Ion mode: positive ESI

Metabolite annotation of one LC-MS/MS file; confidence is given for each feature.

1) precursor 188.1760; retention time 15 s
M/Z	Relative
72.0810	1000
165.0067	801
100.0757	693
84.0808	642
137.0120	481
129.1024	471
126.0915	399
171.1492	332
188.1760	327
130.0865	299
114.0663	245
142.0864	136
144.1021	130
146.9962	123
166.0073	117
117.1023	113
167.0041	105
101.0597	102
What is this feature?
Ion C9H22N3O+, likely [M+H]+ of C9H21N3O; structure open.
Possible structures for C9H21N3O [M+H]+ (probability): N1-Acetylspermidine, CC(=O)NCCCNCCCCN (28%); not listed (72%)
Peak formulas, by exact mass: 188.1760: C9H22N3O+ precursor; 171.1492: C9H19N2O+ loss of NH3; 129.1024: C6H13N2O+ loss of C3H9N; 117.1023: C5H13N2O+ loss of C4H9N; 100.0757: C5H10NO+ loss of C4H12N2; 84.0808: C5H10N+ loss of C4H12N2O; 72.0810: C4H10N+ loss of C5H12N2O

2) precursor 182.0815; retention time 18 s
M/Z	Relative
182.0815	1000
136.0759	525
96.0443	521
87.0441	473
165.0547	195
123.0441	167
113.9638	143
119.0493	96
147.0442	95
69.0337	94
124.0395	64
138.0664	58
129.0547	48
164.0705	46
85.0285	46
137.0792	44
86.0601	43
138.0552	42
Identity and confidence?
The ion is C9H12NO3+.
Peak formulas, by exact mass: 182.0815: C9H12NO3+ precursor; 165.0547: C9H9O3+ loss of NH3; 164.0705: C9H10NO2+ loss of H2O; 147.0442: C9H7O2+ loss of H2O + NH3; 138.0552: C7H8NO2+ loss of C2H4O; 136.0759: C8H10NO+ loss of CH2O2; 129.0547: C6H9O3+ loss of C3H3N; 124.0395: C6H6NO2+ loss of C3H6O; 123.0441: C7H7O2+ loss of C2H5NO; 119.0493: C8H7O+ loss of CH5NO2; 96.0443: C5H6NO+ loss of C4H6O2; 87.0441: C4H7O2+ loss of C5H5NO; 86.0601: C4H8NO+ loss of C5H4O2; 85.0285: C4H5O2+ loss of C5H7NO; 69.0337: C4H5O+ loss of C5H7NO2

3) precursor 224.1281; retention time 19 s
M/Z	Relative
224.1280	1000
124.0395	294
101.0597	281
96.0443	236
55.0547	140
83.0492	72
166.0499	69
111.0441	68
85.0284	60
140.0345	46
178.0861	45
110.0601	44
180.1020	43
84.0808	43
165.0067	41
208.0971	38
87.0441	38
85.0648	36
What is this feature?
The ion is C12H18NO3+.
Peak formulas, by exact mass: 224.1280: C12H18NO3+ precursor; 208.0971: C11H14NO3+ loss of CH4; 180.1020: C10H14NO2+ loss of C2H4O; 178.0861: C10H12NO2+ loss of C2H6O; 166.0499: C8H8NO3+ loss of C4H10; 140.0345: C6H6NO3+ loss of C6H12; 124.0395: C6H6NO2+ loss of C6H12O; 111.0441: C6H7O2+ loss of C6H11NO; 110.0601: C6H8NO+ loss of C6H10O2; 101.0597: C5H9O2+ loss of C7H9NO; 96.0443: C5H6NO+ loss of C7H12O2; 87.0441: C4H7O2+ loss of C8H11NO; 85.0648: C5H9O+ loss of C7H9NO2; 85.0284: C4H5O2+ loss of C8H13NO; 84.0808: C5H10N+ loss of C7H8O3; 83.0492: C5H7O+ loss of C7H11NO2; 55.0547: C4H7+ loss of C8H11NO3

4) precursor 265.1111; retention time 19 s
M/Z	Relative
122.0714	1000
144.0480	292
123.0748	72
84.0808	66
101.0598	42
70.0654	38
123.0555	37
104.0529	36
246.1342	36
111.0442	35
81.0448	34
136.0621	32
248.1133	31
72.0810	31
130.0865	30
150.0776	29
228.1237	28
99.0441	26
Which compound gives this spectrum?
The ion is C12H17N4OS+. Likely class: Diazines.
Peak formulas, by exact mass: 144.0480: C6H10NOS+ loss of C6H7N3; 122.0714: C6H8N3+ loss of C6H9NOS; 84.0808: C5H10N+ loss of C7H7N3OS

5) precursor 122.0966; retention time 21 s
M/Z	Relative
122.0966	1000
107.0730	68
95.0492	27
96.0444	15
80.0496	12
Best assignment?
Ion C8H12N+, likely [M+H]+ of C8H11N; structure open.
Possible structures for C8H11N [M+H]+ (probability): N,N-Dimethylaniline, CN(C)c1ccccc1 (48%); 2,4,6-Trimethylpyridine, Cc1cc(C)nc(C)c1 (18%); 2-Ethyl-5-methylpyridine, CCc1ccc(C)cn1 (4%); not listed (30%)
Peak formulas, by exact mass: 122.0966: C8H12N+ precursor; 107.0730: C7H9N+•; 80.0496: C5H6N+ loss of C3H6

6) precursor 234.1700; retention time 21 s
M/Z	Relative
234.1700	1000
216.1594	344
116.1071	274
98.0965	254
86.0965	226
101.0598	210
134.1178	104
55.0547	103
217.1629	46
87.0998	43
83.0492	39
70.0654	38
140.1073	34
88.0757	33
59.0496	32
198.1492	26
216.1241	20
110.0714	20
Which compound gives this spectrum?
Ion C11H24NO4+, likely [M+H]+ of C11H23NO4; structure open.
Possible structures for C11H23NO4 [M+H]+ (probability): CC(O)CN(CCCCC(=O)O)CC(C)O (in silico) (11%); not listed (89%)
Peak formulas, by exact mass: 234.1700: C11H24NO4+ precursor; 216.1594: C11H22NO3+ loss of H2O; 198.1492: C11H20NO2+ loss of 2 H2O; 140.1073: C8H14NO+ loss of C3H10O3; 134.1178: C6H16NO2+ loss of C5H8O2; 116.1071: C6H14NO+ loss of C5H10O3; 101.0598: C5H9O2+ loss of C6H15NO2; 98.0965: C6H12N+ loss of C5H12O4; 88.0757: C4H10NO+ loss of C7H14O3; 86.0965: C5H12N+ loss of C6H12O4; 83.0492: C5H7O+ loss of C6H17NO3; 70.0654: C4H8N+ loss of C7H16O4; 59.0496: C3H7O+ loss of C8H17NO3; 55.0547: C4H7+ loss of C7H17NO4

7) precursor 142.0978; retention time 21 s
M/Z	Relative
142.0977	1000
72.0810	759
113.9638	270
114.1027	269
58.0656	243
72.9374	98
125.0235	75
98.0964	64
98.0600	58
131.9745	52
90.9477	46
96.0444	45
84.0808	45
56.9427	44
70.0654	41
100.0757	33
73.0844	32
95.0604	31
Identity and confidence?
The ion is C6H12N3O+.
Possible structures for C6H11N3O [M+H]+ (probability): 2-imino-1,5,5-trimethylimidazolidin-4-one, CN1C(=N)NC(=O)C1(C)C (31%); not listed (69%)
Peak formulas, by exact mass: 142.0977: C6H12N3O+ precursor; 114.1027: C5H12N3+ loss of CO; 100.0757: C5H10NO+ loss of CH2N2; 98.0600: C5H8NO+ loss of CH4N2; 96.0444: C5H6NO+ loss of CH6N2; 95.0604: C5H7N2+ loss of CH5NO; 84.0808: C5H10N+ loss of CH2N2O; 72.0810: C4H10N+ loss of C2H2N2O; 70.0654: C4H8N+ loss of C2H4N2O; 58.0656: C3H8N+ loss of C3H4N2O

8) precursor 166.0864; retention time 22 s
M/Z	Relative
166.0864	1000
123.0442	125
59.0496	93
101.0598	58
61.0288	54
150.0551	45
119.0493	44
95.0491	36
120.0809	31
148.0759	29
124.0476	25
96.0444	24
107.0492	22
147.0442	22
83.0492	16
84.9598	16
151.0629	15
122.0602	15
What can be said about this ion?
The ion is C9H12NO2+.
Peak formulas, by exact mass: 166.0864: C9H12NO2+ precursor; 151.0629: C8H9NO2+•; 150.0551: C8H8NO2+ loss of CH4; 148.0759: C9H10NO+ loss of H2O; 123.0442: C7H7O2+ loss of C2H5N; 122.0602: C7H8NO+ loss of C2H4O; 120.0809: C8H10N+ loss of CH2O2; 119.0493: C8H7O+ loss of CH5NO; 107.0492: C7H7O+ loss of C2H5NO; 101.0598: C5H9O2+ loss of C4H3N; 96.0444: C5H6NO+ loss of C4H6O; 95.0491: C6H7O+ loss of C3H5NO; 83.0492: C5H7O+ loss of C4H5NO; 61.0288: C2H5O2+ loss of C7H7N; 59.0496: C3H7O+ loss of C6H5NO

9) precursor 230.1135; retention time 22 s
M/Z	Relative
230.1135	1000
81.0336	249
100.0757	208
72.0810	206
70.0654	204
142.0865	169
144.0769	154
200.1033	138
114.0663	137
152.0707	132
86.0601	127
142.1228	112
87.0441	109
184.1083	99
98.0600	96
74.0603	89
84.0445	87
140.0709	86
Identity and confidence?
Ion C9H16N3O4+, likely [M+H]+ of C9H15N3O4; structure open.
Peak formulas, by exact mass: 230.1135: C9H16N3O4+ precursor; 200.1033: C8H14N3O3+ loss of CH2O; 184.1083: C8H14N3O2+ loss of CH2O2; 152.0707: C8H10NO2+ loss of CH6N2O2; 144.0769: C5H10N3O2+ loss of C4H6O2; 142.1228: C8H16NO+ loss of CN2O3; 142.0865: C7H12NO2+ loss of C2H4N2O2; 140.0709: C7H10NO2+ loss of C2H6N2O2; 114.0663: C4H8N3O+ loss of C5H8O3; 100.0757: C5H10NO+ loss of C4H6N2O3; 98.0600: C5H8NO+ loss of C4H8N2O3; 87.0441: C4H7O2+ loss of C5H9N3O2; 86.0601: C4H8NO+ loss of C5H8N2O3; 84.0445: C4H6NO+ loss of C5H10N2O3; 81.0336: C5H5O+ loss of C4H11N3O3; 74.0603: C3H8NO+ loss of C6H8N2O3; 72.0810: C4H10N+ loss of C5H6N2O4; 70.0654: C4H8N+ loss of C5H8N2O4

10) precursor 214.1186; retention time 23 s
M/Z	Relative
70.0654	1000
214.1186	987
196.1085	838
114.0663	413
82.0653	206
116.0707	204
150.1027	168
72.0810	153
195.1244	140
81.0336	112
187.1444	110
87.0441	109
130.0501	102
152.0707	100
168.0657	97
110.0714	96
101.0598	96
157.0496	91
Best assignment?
The ion is C9H16N3O3+.
Peak formulas, by exact mass: 214.1186: C9H16N3O3+ precursor; 196.1085: C9H14N3O2+ loss of H2O; 168.0657: C8H10NO3+ loss of CH6N2; 152.0707: C8H10NO2+ loss of CH6N2O; 150.1027: C8H12N3+ loss of CH2O2 + H2O; 130.0501: C5H8NO3+ loss of C4H8N2; 116.0707: C5H10NO2+ loss of C4H6N2O; 114.0663: C4H8N3O+ loss of C5H8O2; 110.0714: C5H8N3+ loss of C4H8O3; 101.0598: C5H9O2+ loss of C4H7N3O; 87.0441: C4H7O2+ loss of C5H9N3O; 82.0653: C5H8N+ loss of C4H8N2O3; 81.0336: C5H5O+ loss of C4H11N3O2; 72.0810: C4H10N+ loss of C5H6N2O3; 70.0654: C4H8N+ loss of C5H8N2O3

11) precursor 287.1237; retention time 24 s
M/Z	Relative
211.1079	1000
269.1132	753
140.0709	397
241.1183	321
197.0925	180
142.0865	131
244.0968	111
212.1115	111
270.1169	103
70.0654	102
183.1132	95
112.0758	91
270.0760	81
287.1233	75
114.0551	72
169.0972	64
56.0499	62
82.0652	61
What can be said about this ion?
Ion C12H19N2O6+, likely [M+H]+ of C12H18N2O6; structure open.
Peak formulas, by exact mass: 287.1233: C12H19N2O6+ precursor; 269.1132: C12H17N2O5+ loss of H2O; 241.1183: C11H17N2O4+ loss of CH2O2; 211.1079: C10H15N2O3+ loss of C2H4O3; 197.0925: C9H13N2O3+ loss of C3H6O3; 183.1132: C9H15N2O2+ loss of C3H4O4; 169.0972: C8H13N2O2+ loss of C4H6O4; 142.0865: C7H12NO2+ loss of C5H7NO4; 140.0709: C7H10NO2+ loss of C5H9NO4; 114.0551: C5H8NO2+ loss of C7H11NO4; 112.0758: C6H10NO+ loss of C6H9NO5; 82.0652: C5H8N+; 70.0654: C4H8N+; 56.0499: C3H6N+

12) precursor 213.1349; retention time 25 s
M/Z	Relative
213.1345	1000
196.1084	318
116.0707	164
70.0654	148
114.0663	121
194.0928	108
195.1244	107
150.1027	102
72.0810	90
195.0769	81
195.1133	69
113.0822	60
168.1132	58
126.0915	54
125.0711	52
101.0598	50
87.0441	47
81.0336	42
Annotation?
Ion C9H17N4O2+, likely [M+H]+ of C9H16N4O2; structure open.
Peak formulas, by exact mass: 213.1345: C9H17N4O2+ precursor; 196.1084: C9H14N3O2+ loss of NH3; 195.1244: C9H15N4O+ loss of H2O; 168.1132: C8H14N3O+ loss of CH3NO; 150.1027: C8H12N3+ loss of CH5NO2; 126.0915: C7H12NO+ loss of C2H5N3O; 125.0711: C6H9N2O+ loss of C3H8N2O; 116.0707: C5H10NO2+ loss of C4H7N3; 114.0663: C4H8N3O+ loss of C5H9NO; 113.0822: C4H9N4+ loss of C5H8O2; 101.0598: C5H9O2+ loss of C4H8N4; 87.0441: C4H7O2+ loss of C5H10N4; 81.0336: C5H5O+ loss of C4H12N4O; 72.0810: C4H10N+ loss of C5H7N3O2; 70.0654: C4H8N+ loss of C5H9N3O2

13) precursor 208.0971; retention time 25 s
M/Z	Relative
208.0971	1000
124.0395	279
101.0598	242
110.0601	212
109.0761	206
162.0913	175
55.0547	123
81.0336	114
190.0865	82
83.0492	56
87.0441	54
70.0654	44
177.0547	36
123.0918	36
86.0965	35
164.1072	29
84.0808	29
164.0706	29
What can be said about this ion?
The ion is C11H14NO3+.
Peak formulas, by exact mass: 208.0971: C11H14NO3+ precursor; 190.0865: C11H12NO2+ loss of H2O; 177.0547: C10H9O3+ loss of CH5N; 164.1072: C10H14NO+ loss of CO2; 164.0706: C9H10NO2+ loss of C2H4O; 162.0913: C10H12NO+ loss of CH2O2; 124.0395: C6H6NO2+ loss of C5H8O; 110.0601: C6H8NO+ loss of C5H6O2; 101.0598: C5H9O2+ loss of C6H5NO; 87.0441: C4H7O2+ loss of C7H7NO; 84.0808: C5H10N+ loss of C6H4O3; 83.0492: C5H7O+ loss of C6H7NO2; 81.0336: C5H5O+ loss of C6H9NO2; 70.0654: C4H8N+ loss of C7H6O3; 55.0547: C4H7+ loss of C7H7NO3

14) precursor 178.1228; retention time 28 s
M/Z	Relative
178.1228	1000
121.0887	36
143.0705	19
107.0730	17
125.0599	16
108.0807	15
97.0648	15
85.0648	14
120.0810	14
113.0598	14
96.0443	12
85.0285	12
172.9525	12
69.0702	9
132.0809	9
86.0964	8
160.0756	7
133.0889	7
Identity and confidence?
Ion C11H16NO+, likely [M+H]+ of C11H15NO; structure open.
Peak formulas, by exact mass: 178.1228: C11H16NO+ precursor; 133.0889: C9H11N+•; 132.0809: C9H10N+ loss of C2H6O; 121.0887: C8H11N+•; 120.0810: C8H10N+ loss of C3H6O; 108.0807: C7H10N+ loss of C4H6O; 107.0730: C7H9N+•; 97.0648: C6H9O+ loss of C5H7N; 96.0443: C5H6NO+ loss of C6H10; 86.0964: C5H12N+ loss of C6H4O; 85.0648: C5H9O+ loss of C6H7N; 69.0702: C5H9+ loss of C6H7NO

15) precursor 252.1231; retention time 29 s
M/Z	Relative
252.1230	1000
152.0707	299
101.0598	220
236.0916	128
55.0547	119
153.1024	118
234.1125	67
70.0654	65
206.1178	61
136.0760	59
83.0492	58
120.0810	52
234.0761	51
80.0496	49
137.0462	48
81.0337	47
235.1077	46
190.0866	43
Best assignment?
The ion is C13H18NO4+.
Peak formulas, by exact mass: 252.1230: C13H18NO4+ precursor; 236.0916: C12H14NO4+ loss of CH4; 234.1125: C13H16NO3+ loss of H2O; 206.1178: C12H16NO2+ loss of CH2O2; 190.0866: C11H12NO2+ loss of C2H6O2; 152.0707: C8H10NO2+ loss of C5H8O2; 136.0760: C8H10NO+ loss of C5H8O3; 120.0810: C8H10N+ loss of C5H8O4; 101.0598: C5H9O2+ loss of C8H9NO2; 83.0492: C5H7O+ loss of C8H11NO3; 81.0337: C5H5O+ loss of C8H13NO3; 80.0496: C5H6N+ loss of C8H12O4; 70.0654: C4H8N+ loss of C9H10O4; 55.0547: C4H7+ loss of C9H11NO4

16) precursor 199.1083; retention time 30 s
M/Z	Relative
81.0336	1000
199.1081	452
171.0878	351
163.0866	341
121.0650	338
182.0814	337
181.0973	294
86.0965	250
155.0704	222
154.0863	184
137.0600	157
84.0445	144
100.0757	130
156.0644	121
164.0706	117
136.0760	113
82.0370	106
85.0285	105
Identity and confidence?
The ion is C9H15N2O3+.
Peak formulas, by exact mass: 199.1081: C9H15N2O3+ precursor; 182.0814: C9H12NO3+ loss of NH3; 181.0973: C9H13N2O2+ loss of H2O; 164.0706: C9H10NO2+ loss of H2O + NH3; 163.0866: C9H11N2O+ loss of 2 H2O; 155.0704: C8H11O3+ loss of CH4N2; 154.0863: C8H12NO2+ loss of CH3NO; 137.0600: C8H9O2+ loss of CH6N2O; 136.0760: C8H10NO+ loss of CH5NO2; 121.0650: C8H9O+ loss of CH6N2O2; 100.0757: C5H10NO+ loss of C4H5NO2; 86.0965: C5H12N+ loss of C4H3NO3; 85.0285: C4H5O2+ loss of C5H10N2O; 84.0445: C4H6NO+ loss of C5H9NO2; 81.0336: C5H5O+ loss of C4H10N2O2

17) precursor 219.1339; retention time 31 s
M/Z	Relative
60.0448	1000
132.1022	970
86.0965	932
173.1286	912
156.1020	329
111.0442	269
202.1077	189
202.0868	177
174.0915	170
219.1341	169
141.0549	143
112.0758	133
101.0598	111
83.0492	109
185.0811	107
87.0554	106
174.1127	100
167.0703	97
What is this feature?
Ion C9H19N2O4+, likely [M+H]+ of C9H18N2O4; structure open. Likely class: Carboxylic acids and derivatives.
Possible structures for C9H18N2O4 [M+H]+ (probability): Ser-Ile, CCC(C)C(NC(=O)C(N)CO)C(=O)O (6%); Serylleucine, CC(C)CC(NC(=O)C(N)CO)C(=O)O (5%); not listed (89%)
Peak formulas, by exact mass: 219.1341: C9H19N2O4+ precursor; 202.1077: C9H16NO4+ loss of NH3; 174.1127: C8H16NO3+ loss of CH3NO; 173.1286: C8H17N2O2+ loss of CH2O2; 156.1020: C8H14NO2+ loss of CH5NO2; 141.0549: C7H9O3+ loss of C2H10N2O; 132.1022: C6H14NO2+ loss of C3H5NO2; 112.0758: C6H10NO+ loss of C3H9NO3; 111.0442: C6H7O2+ loss of C3H12N2O2; 101.0598: C5H9O2+ loss of C4H10N2O2; 87.0554: C3H7N2O+ loss of C6H12O3; 86.0965: C5H12N+ loss of C4H7NO4; 83.0492: C5H7O+ loss of C4H12N2O3; 60.0448: C2H6NO+ loss of C7H13NO3

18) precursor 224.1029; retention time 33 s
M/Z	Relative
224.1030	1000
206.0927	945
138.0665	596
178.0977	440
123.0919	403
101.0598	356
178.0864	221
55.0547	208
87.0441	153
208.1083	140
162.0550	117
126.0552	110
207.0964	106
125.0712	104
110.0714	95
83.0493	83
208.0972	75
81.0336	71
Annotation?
The ion is C10H14N3O3+.
Peak formulas, by exact mass: 224.1030: C10H14N3O3+ precursor; 206.0927: C10H12N3O2+ loss of H2O; 178.0977: C9H12N3O+ loss of CH2O2; 162.0550: C9H8NO2+ loss of CH6N2O; 138.0665: C6H8N3O+ loss of C4H6O2; 126.0552: C6H8NO2+ loss of C4H6N2O; 125.0712: C6H9N2O+ loss of C4H5NO2; 123.0919: C7H11N2+ loss of C3H3NO3; 110.0714: C5H8N3+ loss of C5H6O3; 101.0598: C5H9O2+ loss of C5H5N3O; 87.0441: C4H7O2+ loss of C6H7N3O; 83.0493: C5H7O+ loss of C5H7N3O2; 81.0336: C5H5O+ loss of C5H9N3O2; 55.0547: C4H7+ loss of C6H7N3O3

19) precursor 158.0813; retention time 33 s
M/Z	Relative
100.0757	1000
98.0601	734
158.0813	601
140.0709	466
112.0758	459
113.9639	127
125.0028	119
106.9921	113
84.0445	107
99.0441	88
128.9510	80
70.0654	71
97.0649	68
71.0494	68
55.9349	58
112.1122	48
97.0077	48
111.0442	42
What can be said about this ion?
Ion C7H12NO3+, likely [M+H]+ of C7H11NO3; structure open.
Possible structures for C7H11NO3 [M+H]+ (probability): N-acetylproline, CC(=O)N1CCCC1C(=O)O (14%); not listed (86%)
Peak formulas, by exact mass: 158.0813: C7H12NO3+ precursor; 140.0709: C7H10NO2+ loss of H2O; 112.0758: C6H10NO+ loss of CH2O2; 111.0442: C6H7O2+ loss of CH5NO; 100.0757: C5H10NO+ loss of C2H2O2; 99.0441: C5H7O2+ loss of C2H5NO; 98.0601: C5H8NO+ loss of C2H4O2; 97.0649: C6H9O+ loss of CH3NO2; 84.0445: C4H6NO+ loss of C3H6O2; 71.0494: C4H7O+ loss of C3H5NO2; 70.0654: C4H8N+ loss of C3H4O3

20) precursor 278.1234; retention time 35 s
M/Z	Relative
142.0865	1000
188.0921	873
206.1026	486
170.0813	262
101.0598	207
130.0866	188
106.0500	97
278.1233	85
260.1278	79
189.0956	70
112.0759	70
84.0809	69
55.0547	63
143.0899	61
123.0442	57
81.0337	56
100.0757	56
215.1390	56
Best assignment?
Ion C11H20NO7+, likely [M+H]+ of C11H19NO7; structure open. Likely class: Carboxylic acids and derivatives.
Peak formulas, by exact mass: 278.1233: C11H20NO7+ precursor; 206.1026: C8H16NO5+ loss of C3H4O2; 188.0921: C8H14NO4+ loss of C3H6O3; 170.0813: C8H12NO3+ loss of C3H8O4; 142.0865: C7H12NO2+ loss of C4H8O5; 130.0866: C6H12NO2+ loss of C5H8O5; 123.0442: C7H7O2+ loss of C4H13NO5; 112.0759: C6H10NO+ loss of C5H10O6; 106.0500: C3H8NO3+ loss of C8H12O4; 101.0598: C5H9O2+ loss of C6H11NO5; 100.0757: C5H10NO+ loss of C6H10O6; 84.0809: C5H10N+ loss of C6H10O7; 81.0337: C5H5O+ loss of C6H15NO6; 55.0547: C4H7+
